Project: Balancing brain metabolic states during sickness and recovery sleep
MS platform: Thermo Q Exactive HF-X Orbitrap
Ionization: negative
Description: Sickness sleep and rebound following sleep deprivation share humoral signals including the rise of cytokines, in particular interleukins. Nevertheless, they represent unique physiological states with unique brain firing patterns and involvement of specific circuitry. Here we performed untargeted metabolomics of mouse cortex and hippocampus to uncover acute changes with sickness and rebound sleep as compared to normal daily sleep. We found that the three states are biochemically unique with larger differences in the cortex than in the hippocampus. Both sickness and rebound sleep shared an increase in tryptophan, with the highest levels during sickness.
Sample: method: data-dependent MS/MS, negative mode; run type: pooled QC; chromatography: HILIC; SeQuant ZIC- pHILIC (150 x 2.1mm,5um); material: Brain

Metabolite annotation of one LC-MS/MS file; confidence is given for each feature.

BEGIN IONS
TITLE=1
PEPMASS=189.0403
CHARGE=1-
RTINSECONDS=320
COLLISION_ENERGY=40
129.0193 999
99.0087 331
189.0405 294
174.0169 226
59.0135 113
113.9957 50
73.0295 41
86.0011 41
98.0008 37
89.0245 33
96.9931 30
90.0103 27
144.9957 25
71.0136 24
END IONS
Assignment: The ion is C7H9O6-. Confidence 1.00.
Peak formulas, by exact mass: 189.0405: C7H9O6- precursor; 174.0169: C6H6O6-•; 129.0193: C5H5O4-; 99.0087: C4H3O3-; 73.0295: C3H5O2-; 59.0135: C2H3O2-

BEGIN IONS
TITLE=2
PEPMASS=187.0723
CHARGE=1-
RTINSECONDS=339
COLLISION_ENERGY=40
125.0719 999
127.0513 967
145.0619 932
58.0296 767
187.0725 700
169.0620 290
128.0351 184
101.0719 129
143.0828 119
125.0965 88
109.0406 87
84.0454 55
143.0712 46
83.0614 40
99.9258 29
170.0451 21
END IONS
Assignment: Putatively Aceglutamide (C7H12N2O4, [M-H]-): CC(=O)NC(CCC(N)=O)C(=O)O.
Peak formulas, by exact mass: 187.0725: C7H11N2O4- precursor; 170.0451: C7H8NO4-; 169.0620: C7H9N2O3-; 145.0619: C5H9N2O3-; 143.0828: C6H11N2O2-; 128.0351: C5H6NO3-; 127.0513: C5H7N2O2-; 125.0719: C6H9N2O-; 109.0406: C5H5N2O-; 101.0719: C4H9N2O-; 84.0454: C4H6NO-; 83.0614: C4H7N2-; 58.0296: C2H4NO-

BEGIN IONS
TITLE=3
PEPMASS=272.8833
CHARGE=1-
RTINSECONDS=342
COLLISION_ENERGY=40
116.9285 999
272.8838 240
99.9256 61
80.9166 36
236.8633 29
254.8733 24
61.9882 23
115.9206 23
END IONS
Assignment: Not annotated.

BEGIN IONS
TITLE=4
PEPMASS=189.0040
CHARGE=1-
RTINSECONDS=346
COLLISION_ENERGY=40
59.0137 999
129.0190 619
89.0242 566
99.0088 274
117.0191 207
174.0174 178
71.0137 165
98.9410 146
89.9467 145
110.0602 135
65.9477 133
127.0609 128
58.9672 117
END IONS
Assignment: C6H5O7-; most likely C6H6O7 as [M-H]-. No structure assigned. Confidence 0.90.
Peak formulas, by exact mass: 117.0191: C4H5O4-; 99.0088: C4H3O3-; 89.0242: C3H5O3-; 71.0137: C3H3O2-; 59.0137: C2H3O2-
Ranked candidates for C6H6O7 [M-H]-: 0.10 Oxalosuccinic acid, O=C(O)CC(C(=O)O)C(=O)C(=O)O; 0.08 4-oxalooxy-4-oxobutanoic acid, O=C(O)CCC(=O)OC(=O)C(=O)O; 0.82 none of these

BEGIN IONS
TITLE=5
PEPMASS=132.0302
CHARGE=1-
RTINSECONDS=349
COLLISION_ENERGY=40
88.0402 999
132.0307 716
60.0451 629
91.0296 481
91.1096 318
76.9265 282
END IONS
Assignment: The ion is C4H6NO4-. Confidence 1.00.
Peak formulas, by exact mass: 132.0307: C4H6NO4- precursor; 88.0402: C3H6NO2-; 60.0451: C2H6NO-

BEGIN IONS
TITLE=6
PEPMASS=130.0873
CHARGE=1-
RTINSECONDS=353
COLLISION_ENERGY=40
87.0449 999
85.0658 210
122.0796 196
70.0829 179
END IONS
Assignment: C6H12NO2-; most likely C6H13NO2 as [M-H]-. No structure assigned. Confidence 0.91.
Peak formulas, by exact mass: 87.0449: C4H7O2-; 85.0658: C5H9O-

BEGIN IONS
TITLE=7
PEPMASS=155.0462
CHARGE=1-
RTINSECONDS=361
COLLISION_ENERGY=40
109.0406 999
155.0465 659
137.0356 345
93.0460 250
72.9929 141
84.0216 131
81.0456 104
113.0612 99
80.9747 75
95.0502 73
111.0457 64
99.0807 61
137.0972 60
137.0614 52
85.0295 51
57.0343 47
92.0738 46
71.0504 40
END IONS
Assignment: The ion is C6H7N2O3-. Confidence 1.00.
Peak formulas, by exact mass: 155.0465: C6H7N2O3- precursor; 137.0356: C6H5N2O2-; 109.0406: C5H5N2O-; 93.0460: C5H5N2-; 85.0295: C4H5O2-; 81.0456: C4H5N2-; 72.9929: C2HO3-; 57.0343: C3H5O-

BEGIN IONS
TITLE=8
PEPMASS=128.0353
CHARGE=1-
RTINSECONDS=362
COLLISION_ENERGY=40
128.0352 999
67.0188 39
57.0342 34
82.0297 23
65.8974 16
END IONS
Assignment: The ion is C5H6NO3-. Confidence 1.00.
Peak formulas, by exact mass: 128.0352: C5H6NO3- precursor; 82.0297: C4H4NO-; 67.0188: C4H3O-; 57.0342: C3H5O-

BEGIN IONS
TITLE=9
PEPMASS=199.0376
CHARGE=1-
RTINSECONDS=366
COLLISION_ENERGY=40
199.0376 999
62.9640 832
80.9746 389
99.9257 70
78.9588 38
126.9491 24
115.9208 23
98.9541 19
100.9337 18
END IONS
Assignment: Tentative composition C5H12O6P-. Confidence 0.69.
Peak formulas, by exact mass: 199.0376: C5H12O6P- precursor; 80.9746: H2O3P-; 78.9588: O3P-
Ranked candidates for C5H13O6P [M-H]-: 0.24 OCC(CO)(CO)COP(O)O; 0.76 none of these

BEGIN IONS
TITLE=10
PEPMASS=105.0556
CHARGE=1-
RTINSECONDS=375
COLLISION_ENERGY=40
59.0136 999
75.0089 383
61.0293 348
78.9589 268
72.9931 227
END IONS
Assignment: C4H9O3-; most likely C4H10O3 as [M-H]-. No structure assigned. Confidence 0.98.
Peak formulas, by exact mass: 75.0089: C2H3O3-; 61.0293: C2H5O2-; 59.0136: C2H3O2-
Ranked candidates for C4H10O3 [M-H]-: 0.39 Diethylene glycol, OCCOCCO; 0.61 none of these

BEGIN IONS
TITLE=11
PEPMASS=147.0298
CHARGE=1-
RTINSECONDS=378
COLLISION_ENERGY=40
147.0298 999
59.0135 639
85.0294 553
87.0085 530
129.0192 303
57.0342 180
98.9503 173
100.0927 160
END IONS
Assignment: The ion is C5H7O5-. Confidence 1.00.
Peak formulas, by exact mass: 147.0298: C5H7O5- precursor; 129.0192: C5H5O4-; 87.0085: C3H3O3-; 85.0294: C4H5O2-; 59.0135: C2H3O2-; 57.0342: C3H5O-

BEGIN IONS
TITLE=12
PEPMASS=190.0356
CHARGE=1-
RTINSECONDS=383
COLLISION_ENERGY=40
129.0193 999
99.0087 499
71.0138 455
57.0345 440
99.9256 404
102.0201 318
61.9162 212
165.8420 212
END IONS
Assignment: The ion is C6H8NO6-. Confidence 1.00.
Peak formulas, by exact mass: 129.0193: C5H5O4-; 102.0201: C3H4NO3-; 99.0087: C4H3O3-; 71.0138: C3H3O2-; 57.0345: C3H5O-

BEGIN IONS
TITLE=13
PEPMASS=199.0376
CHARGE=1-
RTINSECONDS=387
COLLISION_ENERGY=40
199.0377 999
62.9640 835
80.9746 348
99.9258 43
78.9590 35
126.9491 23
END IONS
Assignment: Tentative composition C5H12O6P-. Confidence 0.69.
Peak formulas, by exact mass: 199.0377: C5H12O6P- precursor; 80.9746: H2O3P-; 78.9590: O3P-
Ranked candidates for C5H13O6P [M-H]-: 0.24 OCC(CO)(CO)COP(O)O; 0.76 none of these

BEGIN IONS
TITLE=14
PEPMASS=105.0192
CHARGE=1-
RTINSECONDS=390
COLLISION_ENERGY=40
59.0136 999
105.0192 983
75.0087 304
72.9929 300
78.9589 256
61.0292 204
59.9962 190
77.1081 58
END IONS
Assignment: The ion is C3H5O4-. Confidence 1.00.
Peak formulas, by exact mass: 105.0192: C3H5O4- precursor; 75.0087: C2H3O3-; 72.9929: C2HO3-; 61.0292: C2H5O2-; 59.0136: C2H3O2-

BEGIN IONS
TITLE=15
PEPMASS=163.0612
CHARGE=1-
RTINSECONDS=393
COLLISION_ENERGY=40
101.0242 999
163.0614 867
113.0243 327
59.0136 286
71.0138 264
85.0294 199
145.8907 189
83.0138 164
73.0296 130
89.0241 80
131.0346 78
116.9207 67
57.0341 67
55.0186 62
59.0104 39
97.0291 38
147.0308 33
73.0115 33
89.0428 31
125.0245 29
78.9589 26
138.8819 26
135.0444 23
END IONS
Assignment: The ion is C6H11O5-. Class: Organooxygen compounds. Confidence 1.00.
Peak formulas, by exact mass: 163.0614: C6H11O5- precursor; 131.0346: C5H7O4-; 113.0243: C5H5O3-; 101.0242: C4H5O3-; 89.0241: C3H5O3-; 85.0294: C4H5O2-; 83.0138: C4H3O2-; 73.0296: C3H5O2-; 71.0138: C3H3O2-; 59.0136: C2H3O2-; 57.0341: C3H5O-; 55.0186: C3H3O-

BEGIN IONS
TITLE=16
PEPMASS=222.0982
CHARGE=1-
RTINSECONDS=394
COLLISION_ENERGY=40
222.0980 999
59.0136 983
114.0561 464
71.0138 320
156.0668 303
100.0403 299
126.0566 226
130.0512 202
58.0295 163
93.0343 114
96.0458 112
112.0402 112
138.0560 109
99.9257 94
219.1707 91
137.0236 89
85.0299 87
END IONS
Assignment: C8H16NO6-; most likely C8H17NO6 as [M-H]-. No structure assigned. Confidence 0.98.
Peak formulas, by exact mass: 222.0980: C8H16NO6- precursor; 156.0668: C7H10NO3-; 138.0560: C7H8NO2-; 137.0236: C7H5O3-; 130.0512: C5H8NO3-; 126.0566: C6H8NO2-; 114.0561: C5H8NO2-; 112.0402: C5H6NO2-; 100.0403: C4H6NO2-; 96.0458: C5H6NO-; 93.0343: C6H5O-; 85.0299: C4H5O2-; 71.0138: C3H3O2-; 59.0136: C2H3O2-; 58.0295: C2H4NO-
Ranked candidates for C8H17NO6 [M-H]-: 0.41 N-(1,3,4,5,6-pentahydroxyhexan-2-yl)acetamide, CC(=O)NC(CO)C(O)C(O)C(O)CO; 0.03 N-[(2S,3R,4R,5R)-2,3,4,5,6-pentahydroxyhexyl]acetamide, CC(=O)NCC(O)C(O)C(O)C(O)CO; 0.03 CC(=O)NC(CO)C(O)C(CO)OCO; 0.53 none of these

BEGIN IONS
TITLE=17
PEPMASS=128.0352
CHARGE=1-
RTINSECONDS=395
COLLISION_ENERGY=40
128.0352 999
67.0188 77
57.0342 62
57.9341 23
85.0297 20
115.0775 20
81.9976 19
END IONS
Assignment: The ion is C5H6NO3-. Confidence 0.99.
Peak formulas, by exact mass: 128.0352: C5H6NO3- precursor; 85.0297: C4H5O2-; 67.0188: C4H3O-; 57.0342: C3H5O-

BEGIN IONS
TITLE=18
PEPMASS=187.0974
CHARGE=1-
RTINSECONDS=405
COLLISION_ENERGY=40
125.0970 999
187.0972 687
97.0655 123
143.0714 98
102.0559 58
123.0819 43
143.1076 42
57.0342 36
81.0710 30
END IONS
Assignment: Neutral formula C9H16O4 ([M-H]-); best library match Azelaic acid, SMILES O=C(O)CCCCCCCC(=O)O. In shorthand, FA 9:1;O2.
Peak formulas, by exact mass: 187.0972: C9H15O4- precursor; 143.1076: C8H15O2-; 125.0970: C8H13O-; 123.0819: C8H11O-; 97.0655: C6H9O-; 57.0342: C3H5O-
